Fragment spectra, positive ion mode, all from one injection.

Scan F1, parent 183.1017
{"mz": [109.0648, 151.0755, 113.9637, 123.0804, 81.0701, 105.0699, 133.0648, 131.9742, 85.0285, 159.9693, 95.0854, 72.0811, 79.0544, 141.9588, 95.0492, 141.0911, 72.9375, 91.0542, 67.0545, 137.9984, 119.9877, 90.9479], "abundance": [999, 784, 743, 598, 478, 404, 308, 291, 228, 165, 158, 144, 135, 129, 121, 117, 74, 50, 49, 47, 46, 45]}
Composition C10H15O3+; not identified further. Estimated probability 0.98. tR 160 s.
Fragment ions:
m/z 67.0545 C5H7+ (loss of C5H8O3)
m/z 79.0544 C6H7+ (loss of C4H8O3)
m/z 81.0701 C6H9+ (loss of C4H6O3)
m/z 85.0285 C4H5O2+ (loss of C6H10O)
m/z 91.0542 C7H7+ (loss of C3H8O3)
m/z 95.0492 C6H7O+ (loss of C4H8O2)
m/z 95.0854 C7H11+ (loss of C3H4O3)
m/z 105.0699 C8H9+ (loss of C2H6O3)
m/z 109.0648 C7H9O+ (loss of C3H6O2)
m/z 123.0804 C8H11O+ (loss of C2H4O2)
m/z 133.0648 C9H9O+ (loss of CH6O2)
m/z 141.0911 C8H13O2+ (loss of C2H2O)
m/z 151.0755 C9H11O2+ (loss of CH4O)

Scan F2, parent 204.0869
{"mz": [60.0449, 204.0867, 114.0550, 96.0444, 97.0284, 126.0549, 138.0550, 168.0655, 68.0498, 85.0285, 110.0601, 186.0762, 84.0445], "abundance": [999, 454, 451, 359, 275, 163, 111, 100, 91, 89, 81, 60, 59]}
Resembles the [M+H-H2O]+ spectrum of Glucosamine (NC1C(O)OC(CO)C(O)C1O, m/z 162.0761); the precursor differs by +C2H2O. Ion formula C8H14NO5+. The scaffold is a hypothesis. tR 162 s.
Fragment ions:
m/z 60.0449 C2H6NO+ (loss of C6H8O4)
m/z 68.0498 C4H6N+ (loss of C4H8O5)
m/z 84.0445 C4H6NO+ (loss of C4H8O4)
m/z 85.0285 C4H5O2+ (loss of C4H9NO3)
m/z 96.0444 C5H6NO+ (loss of C3H8O4)
m/z 97.0284 C5H5O2+ (loss of C3H9NO3)
m/z 110.0601 C6H8NO+ (loss of C2H6O4)
m/z 114.0550 C5H8NO2+ (loss of C3H6O3)
m/z 126.0549 C6H8NO2+ (loss of C2H6O3)
m/z 138.0550 C7H8NO2+ (loss of CH6O3)
m/z 168.0655 C8H10NO3+ (loss of 2 H2O)
m/z 186.0762 C8H12NO4+ (loss of H2O)
m/z 204.0867 C8H14NO5+ precursor

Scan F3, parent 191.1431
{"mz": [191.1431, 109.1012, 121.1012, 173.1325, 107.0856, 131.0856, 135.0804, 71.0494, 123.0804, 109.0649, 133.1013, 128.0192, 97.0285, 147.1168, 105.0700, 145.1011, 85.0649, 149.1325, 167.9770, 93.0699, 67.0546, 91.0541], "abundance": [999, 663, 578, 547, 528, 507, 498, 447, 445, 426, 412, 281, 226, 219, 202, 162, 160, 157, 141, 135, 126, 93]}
Composition C13H19O+; not identified further. Estimated probability 1.00. tR 162 s.
Fragment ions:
m/z 67.0546 C5H7+ (loss of C8H12O)
m/z 71.0494 C4H7O+ (loss of C9H12)
m/z 85.0649 C5H9O+ (loss of C8H10)
m/z 91.0541 C7H7+ (loss of C6H12O)
m/z 93.0699 C7H9+ (loss of C6H10O)
m/z 105.0700 C8H9+ (loss of C5H10O)
m/z 107.0856 C8H11+ (loss of C5H8O)
m/z 109.0649 C7H9O+ (loss of C6H10)
m/z 109.1012 C8H13+ (loss of C5H6O)
m/z 121.1012 C9H13+ (loss of C4H6O)
m/z 123.0804 C8H11O+ (loss of C5H8)
m/z 131.0856 C10H11+ (loss of C3H8O)
m/z 135.0804 C9H11O+ (loss of C4H8)
m/z 145.1011 C11H13+ (loss of C2H6O)
m/z 147.1168 C11H15+ (loss of C2H4O)
m/z 149.1325 C11H17+ (loss of C2H2O)
m/z 173.1325 C13H17+ (loss of H2O)
m/z 191.1431 C13H19O+ precursor

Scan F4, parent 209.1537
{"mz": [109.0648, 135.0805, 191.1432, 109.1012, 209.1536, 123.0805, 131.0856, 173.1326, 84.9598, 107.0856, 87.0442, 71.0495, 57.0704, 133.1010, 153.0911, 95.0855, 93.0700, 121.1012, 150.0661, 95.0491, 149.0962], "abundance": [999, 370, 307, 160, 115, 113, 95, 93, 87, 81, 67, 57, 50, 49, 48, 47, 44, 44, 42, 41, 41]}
Composition C13H21O2+; not identified further. Estimated probability 1.00. tR 164 s.
Fragment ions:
m/z 57.0704 C4H9+ (loss of C9H12O2)
m/z 71.0495 C4H7O+ (loss of C9H14O)
m/z 87.0442 C4H7O2+ (loss of C9H14)
m/z 93.0700 C7H9+ (loss of C6H12O2)
m/z 95.0491 C6H7O+ (loss of C7H14O)
m/z 95.0855 C7H11+ (loss of C6H10O2)
m/z 107.0856 C8H11+ (loss of C5H10O2)
m/z 109.0648 C7H9O+ (loss of C6H12O)
m/z 109.1012 C8H13+ (loss of C5H8O2)
m/z 121.1012 C9H13+ (loss of C4H8O2)
m/z 123.0805 C8H11O+ (loss of C5H10O)
m/z 131.0856 C10H11+ (loss of C3H10O2)
m/z 135.0805 C9H11O+ (loss of C4H10O)
m/z 149.0962 C10H13O+ (loss of C3H8O)
m/z 153.0911 C9H13O2+ (loss of C4H8)
m/z 173.1326 C13H17+ (loss of 2 H2O)
m/z 191.1432 C13H19O+ (loss of H2O)
m/z 209.1536 C13H21O2+ precursor

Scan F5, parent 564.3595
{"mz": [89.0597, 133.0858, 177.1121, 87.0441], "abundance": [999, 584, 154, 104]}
Putatively dodecaethylene glycol (C24H50O13, [M+NH4]+): OCCOCCOCCOCCOCCOCCOCCOCCOCCOCCOCCOCCO Stereochemistry is not determined. Compound class: Organic oxygen compounds > Organooxygen compounds. tR 165 s.
Fragment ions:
m/z 87.0441 C4H7O2+
m/z 89.0597 C4H9O2+ (piece *CCOCCO)
m/z 177.1121 C8H17O4+ (piece *CCOCCOCCOCCO)

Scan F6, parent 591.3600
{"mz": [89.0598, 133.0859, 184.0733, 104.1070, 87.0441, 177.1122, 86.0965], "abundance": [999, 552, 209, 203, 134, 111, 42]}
Best structure, with high confidence: HO-PEG13-OH, OCCOCCOCCOCCOCCOCCOCCOCCOCCOCCOCCOCCOCCO (C26H54O14, [M+H]+). Likely class: Organooxygen compounds. Estimated probability 0.94. tR 166 s.
Fragment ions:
m/z 87.0441 C4H7O2+
m/z 89.0598 C4H9O2+ (piece *CCOCCO)
m/z 177.1122 C8H17O4+ (piece *CCOCCOCCOCCO)
m/z 184.0733 C9H12O4+•
Chance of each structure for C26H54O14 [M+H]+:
HO-PEG13-OH, OCCOCCOCCOCCOCCOCCOCCOCCOCCOCCOCCOCCOCCO (0.94)
none of these (0.06)

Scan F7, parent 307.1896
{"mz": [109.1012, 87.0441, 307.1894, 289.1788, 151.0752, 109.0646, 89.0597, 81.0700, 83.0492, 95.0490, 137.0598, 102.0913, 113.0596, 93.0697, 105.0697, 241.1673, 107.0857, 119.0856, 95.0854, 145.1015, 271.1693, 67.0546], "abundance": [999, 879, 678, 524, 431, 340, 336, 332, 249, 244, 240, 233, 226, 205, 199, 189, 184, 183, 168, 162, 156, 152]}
Ion formula probably C18H27O4+. Estimated probability 0.63. tR 166 s.
Fragment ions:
m/z 67.0546 C5H7+
m/z 81.0700 C6H9+
m/z 83.0492 C5H7O+
m/z 87.0441 C4H7O2+
m/z 93.0697 C7H9+
m/z 95.0490 C6H7O+
m/z 95.0854 C7H11+
m/z 105.0697 C8H9+
m/z 107.0857 C8H11+
m/z 109.0646 C7H9O+ (loss of C11H18O3)
m/z 109.1012 C8H13+ (loss of C10H14O4)
m/z 113.0596 C6H9O2+ (loss of C12H18O2)
m/z 119.0856 C9H11+ (loss of C9H16O4)
m/z 137.0598 C8H9O2+ (loss of C10H18O2)
m/z 145.1015 C11H13+ (loss of C7H14O4)
m/z 151.0752 C9H11O2+ (loss of C9H16O2)
m/z 271.1693 C18H23O2+ (loss of 2 H2O)
m/z 289.1788 C18H25O3+ (loss of H2O)
m/z 307.1894 C18H27O4+ precursor

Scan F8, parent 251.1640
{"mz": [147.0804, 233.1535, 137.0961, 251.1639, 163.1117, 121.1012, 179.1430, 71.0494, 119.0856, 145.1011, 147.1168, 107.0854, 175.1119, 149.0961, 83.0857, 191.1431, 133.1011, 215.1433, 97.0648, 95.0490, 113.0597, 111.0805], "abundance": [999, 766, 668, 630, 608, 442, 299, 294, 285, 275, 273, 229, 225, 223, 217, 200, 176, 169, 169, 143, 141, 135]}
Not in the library, but it fragments like 1-methyl-4-(6-methylhept-5-en-2-yl)-2,3-dioxabicyclo[2.2.2]oct-5-ene (CC(C)=CCCC(C)C12C=CC(C)(CC1)OO2) offset by +13.9793 = +O -H2. Ion C15H23O3+, neutral C15H22O3. The link is tentative. tR 167 s.
Fragment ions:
m/z 71.0494 C4H7O+ (loss of C11H16O2)
m/z 83.0857 C6H11+ (loss of C9H12O3)
m/z 95.0490 C6H7O+ (loss of C9H16O2)
m/z 97.0648 C6H9O+ (loss of C9H14O2)
m/z 107.0854 C8H11+ (loss of C7H12O3)
m/z 111.0805 C7H11O+ (loss of C8H12O2)
m/z 113.0597 C6H9O2+ (loss of C9H14O)
m/z 119.0856 C9H11+ (loss of C6H12O3)
m/z 121.1012 C9H13+ (loss of C6H10O3)
m/z 137.0961 C9H13O+ (loss of C6H10O2)
m/z 145.1011 C11H13+ (loss of C4H10O3)
m/z 147.0804 C10H11O+ (loss of C5H12O2)
m/z 147.1168 C11H15+ (loss of C4H8O3)
m/z 149.0961 C10H13O+ (loss of C5H10O2)
m/z 163.1117 C11H15O+ (loss of C4H8O2)
m/z 175.1119 C12H15O+ (loss of C3H8O2)
m/z 179.1430 C12H19O+ (loss of C3H4O2)
m/z 191.1431 C13H19O+ (loss of C2H4O2)
m/z 215.1433 C15H19O+ (loss of 2 H2O)
m/z 233.1535 C15H21O2+ (loss of H2O)
m/z 251.1639 C15H23O3+ precursor

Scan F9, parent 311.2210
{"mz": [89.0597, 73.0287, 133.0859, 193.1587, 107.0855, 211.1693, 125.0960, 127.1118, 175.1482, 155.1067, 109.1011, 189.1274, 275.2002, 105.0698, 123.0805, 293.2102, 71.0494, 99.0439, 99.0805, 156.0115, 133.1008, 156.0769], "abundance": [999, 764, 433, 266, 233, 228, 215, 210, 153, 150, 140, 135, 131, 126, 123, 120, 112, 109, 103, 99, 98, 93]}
Composition C18H31O4+; not identified further. Estimated probability 1.00. tR 168 s.
Fragment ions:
m/z 71.0494 C4H7O+
m/z 73.0287 C3H5O2+
m/z 99.0439 C5H7O2+
m/z 99.0805 C6H11O+
m/z 105.0698 C8H9+
m/z 107.0855 C8H11+
m/z 109.1011 C8H13+
m/z 123.0805 C8H11O+ (loss of C10H20O3)
m/z 125.0960 C8H13O+ (loss of C10H18O3)
m/z 127.1118 C8H15O+ (loss of C10H16O3)
m/z 155.1067 C9H15O2+ (loss of C9H16O2)
m/z 175.1482 C13H19+ (loss of C5H12O4)
m/z 193.1587 C13H21O+ (loss of C5H10O3)
m/z 211.1693 C13H23O2+ (loss of C5H8O2)
m/z 275.2002 C18H27O2+ (loss of 2 H2O)
m/z 293.2102 C18H29O3+ (loss of H2O)

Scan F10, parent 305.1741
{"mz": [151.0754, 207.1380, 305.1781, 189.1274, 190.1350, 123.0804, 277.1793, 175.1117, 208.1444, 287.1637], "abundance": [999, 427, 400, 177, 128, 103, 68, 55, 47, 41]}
Composition C18H25O4+; not identified further. Estimated probability 0.99. tR 169 s.
Fragment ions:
m/z 123.0804 C8H11O+ (loss of C10H14O3)
m/z 151.0754 C9H11O2+ (loss of C9H14O2)
m/z 175.1117 C12H15O+ (loss of C6H10O3)
m/z 189.1274 C13H17O+ (loss of C5H8O3)
m/z 190.1350 C13H18O+•
m/z 207.1380 C13H19O2+ (loss of C5H6O2)
m/z 277.1793 C17H25O3+ (loss of CO)
m/z 287.1637 C18H23O3+ (loss of H2O)
m/z 305.1781 C18H25O4+ precursor

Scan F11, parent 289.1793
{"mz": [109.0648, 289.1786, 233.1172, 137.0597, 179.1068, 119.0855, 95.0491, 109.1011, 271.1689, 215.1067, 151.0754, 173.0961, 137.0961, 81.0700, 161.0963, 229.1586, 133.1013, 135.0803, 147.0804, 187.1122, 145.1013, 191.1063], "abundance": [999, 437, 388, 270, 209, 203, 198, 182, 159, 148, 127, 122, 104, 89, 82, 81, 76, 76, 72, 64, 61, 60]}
Composition C18H25O3+; not identified further. Estimated probability 1.00. tR 170 s.
Fragment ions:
m/z 81.0700 C6H9+
m/z 95.0491 C6H7O+ (loss of C12H18O2)
m/z 109.0648 C7H9O+ (loss of C11H16O2)
m/z 109.1011 C8H13+ (loss of C10H12O3)
m/z 119.0855 C9H11+ (loss of C9H14O3)
m/z 135.0803 C9H11O+ (loss of C9H14O2)
m/z 137.0597 C8H9O2+ (loss of C10H16O)
m/z 137.0961 C9H13O+ (loss of C9H12O2)
m/z 145.1013 C11H13+ (loss of C7H12O3)
m/z 147.0804 C10H11O+ (loss of C8H14O2)
m/z 151.0754 C9H11O2+ (loss of C9H14O)
m/z 161.0963 C11H13O+ (loss of C7H12O2)
m/z 173.0961 C12H13O+ (loss of C6H12O2)
m/z 179.1068 C11H15O2+ (loss of C7H10O)
m/z 187.1122 C13H15O+ (loss of C5H10O2)
m/z 191.1063 C12H15O2+ (loss of C6H10O)
m/z 215.1067 C14H15O2+ (loss of C4H10O)
m/z 229.1586 C16H21O+ (loss of C2H4O2)
m/z 233.1172 C14H17O3+ (loss of C4H8)
m/z 271.1689 C18H23O2+ (loss of H2O)
m/z 289.1786 C18H25O3+ precursor

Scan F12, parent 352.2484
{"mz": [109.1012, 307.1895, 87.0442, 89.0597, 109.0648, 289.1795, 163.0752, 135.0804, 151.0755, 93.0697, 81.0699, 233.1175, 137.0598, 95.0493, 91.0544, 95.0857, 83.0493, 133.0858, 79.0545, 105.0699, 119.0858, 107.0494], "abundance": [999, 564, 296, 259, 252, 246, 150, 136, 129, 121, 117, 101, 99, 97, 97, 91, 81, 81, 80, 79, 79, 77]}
Composition C20H34NO4+; not identified further. Estimated probability 1.00. tR 171 s.
Fragment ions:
m/z 79.0545 C6H7+
m/z 81.0699 C6H9+
m/z 83.0493 C5H7O+
m/z 87.0442 C4H7O2+
m/z 91.0544 C7H7+
m/z 93.0697 C7H9+
m/z 95.0493 C6H7O+
m/z 95.0857 C7H11+
m/z 105.0699 C8H9+
m/z 107.0494 C7H7O+
m/z 109.0648 C7H9O+
m/z 109.1012 C8H13+
m/z 119.0858 C9H11+
m/z 135.0804 C9H11O+
m/z 137.0598 C8H9O2+
m/z 151.0755 C9H11O2+
m/z 163.0752 C10H11O2+ (loss of C10H23NO2)
m/z 289.1795 C18H25O3+ (loss of C2H9NO)
m/z 307.1895 C18H27O4+ (loss of C2H7N)

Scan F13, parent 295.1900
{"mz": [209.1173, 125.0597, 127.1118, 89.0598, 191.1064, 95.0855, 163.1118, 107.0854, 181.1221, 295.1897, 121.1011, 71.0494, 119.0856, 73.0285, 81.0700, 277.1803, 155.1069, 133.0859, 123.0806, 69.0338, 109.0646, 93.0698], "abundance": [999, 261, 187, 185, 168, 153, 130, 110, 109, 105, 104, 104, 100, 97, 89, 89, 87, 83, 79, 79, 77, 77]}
Likely formula C17H26O4 ([M+H]+, ion C17H27O4+). Estimated probability 0.86. tR 173 s.
Fragment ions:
m/z 69.0338 C4H5O+
m/z 71.0494 C4H7O+
m/z 73.0285 C3H5O2+
m/z 81.0700 C6H9+
m/z 93.0698 C7H9+
m/z 95.0855 C7H11+
m/z 107.0854 C8H11+ (loss of C9H16O4)
m/z 109.0646 C7H9O+ (loss of C10H18O3)
m/z 119.0856 C9H11+ (loss of C8H16O4)
m/z 121.1011 C9H13+ (loss of C8H14O4)
m/z 123.0806 C8H11O+ (loss of C9H16O3)
m/z 125.0597 C7H9O2+ (loss of C10H18O2)
m/z 127.1118 C8H15O+ (loss of C9H12O3)
m/z 155.1069 C9H15O2+ (loss of C8H12O2)
m/z 163.1118 C11H15O+ (loss of C6H12O3)
m/z 181.1221 C11H17O2+ (loss of C6H10O2)
m/z 191.1064 C12H15O2+ (loss of C5H12O2)
m/z 209.1173 C12H17O3+ (loss of C5H10O)
m/z 277.1803 C17H25O3+ (loss of H2O)
m/z 295.1897 C17H27O4+ precursor

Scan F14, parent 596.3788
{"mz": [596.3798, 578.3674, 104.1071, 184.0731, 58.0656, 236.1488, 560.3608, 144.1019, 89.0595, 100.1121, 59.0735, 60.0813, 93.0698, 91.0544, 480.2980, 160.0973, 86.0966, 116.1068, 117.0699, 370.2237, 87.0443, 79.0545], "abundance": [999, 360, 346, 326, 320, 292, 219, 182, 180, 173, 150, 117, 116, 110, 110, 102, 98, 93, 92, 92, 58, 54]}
Formula only (level 4): C32H53NO9, [M+H]+. tR 173 s.
Fragment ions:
m/z 58.0656 C3H8N+
m/z 60.0813 C3H10N+
m/z 79.0545 C6H7+
m/z 86.0966 C5H12N+
m/z 87.0443 C4H7O2+
m/z 91.0544 C7H7+
m/z 93.0698 C7H9+
m/z 100.1121 C6H14N+
m/z 104.1071 C5H14NO+
m/z 116.1068 C6H14NO+
m/z 117.0699 C9H9+
m/z 144.1019 C7H14NO2+
m/z 160.0973 C7H14NO3+
m/z 184.0731 C9H12O4+•
m/z 236.1488 C10H22NO5+
m/z 370.2237 C19H32NO6+
m/z 480.2980 C26H42NO7+ (loss of C6H12O2)
m/z 560.3608 C32H50NO7+ (loss of 2 H2O)
m/z 578.3674 C32H52NO8+ (loss of H2O)
m/z 596.3798 C32H54NO9+ precursor

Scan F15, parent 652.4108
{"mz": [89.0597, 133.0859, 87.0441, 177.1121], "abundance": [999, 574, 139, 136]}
Tentative: HO-PEG14-OH (C28H58O15, [M+NH4]+), OCCOCCOCCOCCOCCOCCOCCOCCOCCOCCOCCOCCOCCOCCO, or a close isomer. tR 174 s.
Fragment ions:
m/z 87.0441 C4H7O2+
m/z 89.0597 C4H9O2+
m/z 177.1121 C8H17O4+

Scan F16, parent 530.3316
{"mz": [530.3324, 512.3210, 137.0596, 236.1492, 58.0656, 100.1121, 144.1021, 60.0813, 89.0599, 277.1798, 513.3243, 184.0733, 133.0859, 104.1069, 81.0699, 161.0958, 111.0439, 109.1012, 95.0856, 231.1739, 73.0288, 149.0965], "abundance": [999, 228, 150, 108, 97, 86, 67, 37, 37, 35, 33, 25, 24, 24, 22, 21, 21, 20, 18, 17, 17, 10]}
Ion formula probably C27H48NO9+. This ion alone may not settle the call. Estimated probability 0.65. tR 177 s.
Fragment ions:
m/z 58.0656 C3H8N+
m/z 60.0813 C3H10N+
m/z 73.0288 C3H5O2+
m/z 81.0699 C6H9+
m/z 89.0599 C4H9O2+
m/z 95.0856 C7H11+
m/z 100.1121 C6H14N+
m/z 104.1069 C5H14NO+
m/z 109.1012 C8H13+
m/z 111.0439 C6H7O2+
m/z 137.0596 C8H9O2+
m/z 144.1021 C7H14NO2+
m/z 149.0965 C10H13O+
m/z 161.0958 C11H13O+
m/z 184.0733 C9H12O4+•
m/z 231.1739 C16H23O+
m/z 236.1492 C10H22NO5+
m/z 277.1798 C17H25O3+
m/z 512.3210 C27H46NO8+ (loss of H2O)
m/z 530.3324 C27H48NO9+ precursor

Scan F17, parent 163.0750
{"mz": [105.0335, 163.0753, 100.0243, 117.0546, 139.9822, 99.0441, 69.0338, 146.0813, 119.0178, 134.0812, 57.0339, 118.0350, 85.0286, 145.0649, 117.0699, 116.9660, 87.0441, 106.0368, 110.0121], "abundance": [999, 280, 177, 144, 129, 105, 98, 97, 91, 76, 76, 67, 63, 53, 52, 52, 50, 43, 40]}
Composition C10H11O2+; not identified further. Possibly formed in the source. Estimated probability 0.97. tR 178 s.
Fragment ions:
m/z 57.0339 C3H5O+ (loss of C7H6O)
m/z 69.0338 C4H5O+ (loss of C6H6O)
m/z 85.0286 C4H5O2+ (loss of C6H6)
m/z 87.0441 C4H7O2+ (loss of C6H4)
m/z 99.0441 C5H7O2+ (loss of C5H4)
m/z 105.0335 C7H5O+ (loss of C3H6O)
m/z 117.0699 C9H9+ (loss of CH2O2)
m/z 145.0649 C10H9O+ (loss of H2O)
m/z 163.0753 C10H11O2+ precursor

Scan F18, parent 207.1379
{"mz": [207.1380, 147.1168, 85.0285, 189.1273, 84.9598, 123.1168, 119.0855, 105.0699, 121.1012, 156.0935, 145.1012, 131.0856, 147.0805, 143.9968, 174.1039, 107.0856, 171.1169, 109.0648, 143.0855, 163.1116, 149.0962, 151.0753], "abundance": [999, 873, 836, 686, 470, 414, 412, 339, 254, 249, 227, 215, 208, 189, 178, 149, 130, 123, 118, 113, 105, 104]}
Composition C13H19O2+; not identified further. Estimated probability 1.00. tR 179 s.
Fragment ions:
m/z 85.0285 C4H5O2+ (loss of C9H14)
m/z 105.0699 C8H9+ (loss of C5H10O2)
m/z 107.0856 C8H11+ (loss of C5H8O2)
m/z 109.0648 C7H9O+ (loss of C6H10O)
m/z 119.0855 C9H11+ (loss of C4H8O2)
m/z 121.1012 C9H13+ (loss of C4H6O2)
m/z 123.1168 C9H15+ (loss of C4H4O2)
m/z 131.0856 C10H11+ (loss of C3H8O2)
m/z 143.0855 C11H11+ (loss of C2H8O2)
m/z 145.1012 C11H13+ (loss of C2H6O2)
m/z 147.0805 C10H11O+ (loss of C3H8O)
m/z 147.1168 C11H15+ (loss of C2H4O2)
m/z 149.0962 C10H13O+ (loss of C3H6O)
m/z 151.0753 C9H11O2+ (loss of C4H8)
m/z 156.0935 C12H12+•
m/z 163.1116 C11H15O+ (loss of C2H4O)
m/z 171.1169 C13H15+ (loss of 2 H2O)
m/z 174.1039 C12H14O+•
m/z 189.1273 C13H17O+ (loss of H2O)
m/z 207.1380 C13H19O2+ precursor

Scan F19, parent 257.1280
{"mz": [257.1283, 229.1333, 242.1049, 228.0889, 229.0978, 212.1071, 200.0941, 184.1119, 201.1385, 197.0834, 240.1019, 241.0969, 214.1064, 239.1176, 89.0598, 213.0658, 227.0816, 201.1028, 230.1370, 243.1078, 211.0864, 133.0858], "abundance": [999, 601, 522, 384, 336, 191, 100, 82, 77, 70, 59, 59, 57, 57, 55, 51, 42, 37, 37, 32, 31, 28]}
Composition C15H17N2O2+; not identified further. Estimated probability 1.00. tR 180 s.
Fragment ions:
m/z 184.1119 C13H14N+ (loss of C2H3NO2)
m/z 197.0834 C13H11NO+•
m/z 200.0941 C12H12N2O+•
m/z 201.1028 C12H13N2O+ (loss of C3H4O)
m/z 201.1385 C13H17N2+ (loss of C2O2)
m/z 211.0864 C13H11N2O+ (loss of C2H6O)
m/z 212.1071 C14H14NO+ (loss of CH3NO)
m/z 213.0658 C12H9N2O2+ (loss of C3H8)
m/z 227.0816 C13H11N2O2+ (loss of C2H6)
m/z 228.0889 C13H12N2O2+•
m/z 229.0978 C13H13N2O2+ (loss of C2H4)
m/z 229.1333 C14H17N2O+ (loss of CO)
m/z 239.1176 C15H15N2O+ (loss of H2O)
m/z 240.1019 C15H14NO2+ (loss of NH3)
m/z 241.0969 C14H13N2O2+ (loss of CH4)
m/z 242.1049 C14H14N2O2+•
m/z 257.1283 C15H17N2O2+ precursor

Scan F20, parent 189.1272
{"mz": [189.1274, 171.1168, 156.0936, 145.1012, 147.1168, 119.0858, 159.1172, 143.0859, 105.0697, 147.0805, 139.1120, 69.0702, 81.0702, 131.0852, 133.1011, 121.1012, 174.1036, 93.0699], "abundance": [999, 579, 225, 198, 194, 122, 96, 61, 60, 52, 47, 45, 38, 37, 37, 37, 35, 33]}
Composition C13H17O+; not identified further. Estimated probability 1.00. May be an in-source fragment of F18. tR 181 s.
Fragment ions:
m/z 69.0702 C5H9+ (loss of C8H8O)
m/z 81.0702 C6H9+ (loss of C7H8O)
m/z 93.0699 C7H9+ (loss of C6H8O)
m/z 105.0697 C8H9+ (loss of C5H8O)
m/z 119.0858 C9H11+ (loss of C4H6O)
m/z 121.1012 C9H13+ (loss of C4H4O)
m/z 131.0852 C10H11+ (loss of C3H6O)
m/z 139.1120 C9H15O+ (loss of C4H2)
m/z 143.0859 C11H11+ (loss of C2H6O)
m/z 145.1012 C11H13+ (loss of C2H4O)
m/z 147.0805 C10H11O+ (loss of C3H6)
m/z 147.1168 C11H15+ (loss of C2H2O)
m/z 156.0936 C12H12+•
m/z 159.1172 C12H15+ (loss of CH2O)
m/z 171.1168 C13H15+ (loss of H2O)
m/z 189.1274 C13H17O+ precursor

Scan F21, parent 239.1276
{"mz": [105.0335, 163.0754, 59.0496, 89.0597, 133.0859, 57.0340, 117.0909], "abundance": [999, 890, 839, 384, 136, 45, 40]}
Likely formula C13H18O4 ([M+H]+, ion C13H19O4+). Estimated probability 0.97. tR 185 s.
Fragment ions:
m/z 57.0340 C3H5O+ (loss of C10H14O3)
m/z 59.0496 C3H7O+ (loss of C10H12O3)
m/z 89.0597 C4H9O2+ (loss of C9H10O2)
m/z 105.0335 C7H5O+ (loss of C6H14O3)
m/z 117.0909 C6H13O2+ (loss of C7H6O2)
m/z 163.0754 C10H11O2+ (loss of C3H8O2)
Chance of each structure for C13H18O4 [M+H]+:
2-[2-(2-methoxyethoxy)ethoxy]-1-phenylethanone, COCCOCCOCC(=O)c1ccccc1 (0.14)
1-(2-hydroxypropoxy)propan-2-yl benzoate, CC(O)COCC(C)OC(=O)c1ccccc1 (0.09)
none of these (0.77)

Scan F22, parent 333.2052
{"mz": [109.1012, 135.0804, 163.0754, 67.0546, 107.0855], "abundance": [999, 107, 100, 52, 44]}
Composition C20H29O4+; not identified further. Likely class: Prenol lipids. Estimated probability 1.00. tR 190 s.
Fragment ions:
m/z 67.0546 C5H7+
m/z 107.0855 C8H11+
m/z 109.1012 C8H13+
m/z 135.0804 C9H11O+ (loss of C11H18O3)
m/z 163.0754 C10H11O2+ (loss of C10H18O2)

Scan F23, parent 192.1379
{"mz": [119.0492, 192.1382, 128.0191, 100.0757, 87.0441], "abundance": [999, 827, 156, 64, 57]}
Composition C12H18NO+; not identified further. Likely class: Benzene and substituted derivatives. Estimated probability 1.00. tR 192 s.
Fragment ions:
m/z 100.0757 C5H10NO+ (loss of C7H8)
m/z 119.0492 C8H7O+ (loss of C4H11N)
m/z 192.1382 C12H18NO+ precursor

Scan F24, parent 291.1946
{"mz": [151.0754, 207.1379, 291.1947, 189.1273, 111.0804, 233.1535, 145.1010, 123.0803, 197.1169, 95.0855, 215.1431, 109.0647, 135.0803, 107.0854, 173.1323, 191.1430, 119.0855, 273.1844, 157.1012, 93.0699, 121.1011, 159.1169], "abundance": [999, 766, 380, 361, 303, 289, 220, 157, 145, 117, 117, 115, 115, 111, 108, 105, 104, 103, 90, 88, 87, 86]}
Composition C18H27O3+; not identified further. Estimated probability 0.99. tR 196 s.
Fragment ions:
m/z 93.0699 C7H9+ (loss of C11H18O3)
m/z 95.0855 C7H11+ (loss of C11H16O3)
m/z 107.0854 C8H11+ (loss of C10H16O3)
m/z 109.0647 C7H9O+ (loss of C11H18O2)
m/z 111.0804 C7H11O+ (loss of C11H16O2)
m/z 119.0855 C9H11+ (loss of C9H16O3)
m/z 121.1011 C9H13+ (loss of C9H14O3)
m/z 123.0803 C8H11O+ (loss of C10H16O2)
m/z 135.0803 C9H11O+ (loss of C9H16O2)
m/z 145.1010 C11H13+ (loss of C7H14O3)
m/z 151.0754 C9H11O2+ (loss of C9H16O)
m/z 157.1012 C12H13+ (loss of C6H14O3)
m/z 159.1169 C12H15+ (loss of C6H12O3)
m/z 173.1323 C13H17+ (loss of C5H10O3)
m/z 189.1273 C13H17O+ (loss of C5H10O2)
m/z 191.1430 C13H19O+ (loss of C5H8O2)
m/z 197.1169 C11H17O3+ (loss of C7H10)
m/z 207.1379 C13H19O2+ (loss of C5H8O)
m/z 215.1431 C15H19O+ (loss of C3H8O2)
m/z 233.1535 C15H21O2+ (loss of C3H6O)
m/z 273.1844 C18H25O2+ (loss of H2O)
m/z 291.1947 C18H27O3+ precursor

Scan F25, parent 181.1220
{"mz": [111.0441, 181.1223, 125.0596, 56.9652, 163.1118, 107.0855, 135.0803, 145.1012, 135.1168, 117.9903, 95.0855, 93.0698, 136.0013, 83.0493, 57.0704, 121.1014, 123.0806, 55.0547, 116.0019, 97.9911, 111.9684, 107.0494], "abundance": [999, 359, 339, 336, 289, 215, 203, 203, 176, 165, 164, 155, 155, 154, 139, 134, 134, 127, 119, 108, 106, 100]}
Composition C11H17O2+; not identified further. Estimated probability 1.00. tR 196 s.
Fragment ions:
m/z 55.0547 C4H7+ (loss of C7H10O2)
m/z 57.0704 C4H9+ (loss of C7H8O2)
m/z 83.0493 C5H7O+ (loss of C6H10O)
m/z 93.0698 C7H9+ (loss of C4H8O2)
m/z 95.0855 C7H11+ (loss of C4H6O2)
m/z 107.0494 C7H7O+ (loss of C4H10O)
m/z 107.0855 C8H11+ (loss of C3H6O2)
m/z 111.0441 C6H7O2+ (loss of C5H10)
m/z 121.1014 C9H13+ (loss of C2H4O2)
m/z 123.0806 C8H11O+ (loss of C3H6O)
m/z 125.0596 C7H9O2+ (loss of C4H8)
m/z 135.0803 C9H11O+ (loss of C2H6O)
m/z 135.1168 C10H15+ (loss of CH2O2)
m/z 145.1012 C11H13+ (loss of 2 H2O)
m/z 163.1118 C11H15O+ (loss of H2O)
m/z 181.1223 C11H17O2+ precursor

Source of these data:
Source given for the study: environmental samples
Mass spectrometer: Q Exactive
Preparation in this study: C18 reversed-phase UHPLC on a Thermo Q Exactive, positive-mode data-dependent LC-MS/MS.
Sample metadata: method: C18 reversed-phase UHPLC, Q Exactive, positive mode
Project: EMP 500 Metabolomics
Tags: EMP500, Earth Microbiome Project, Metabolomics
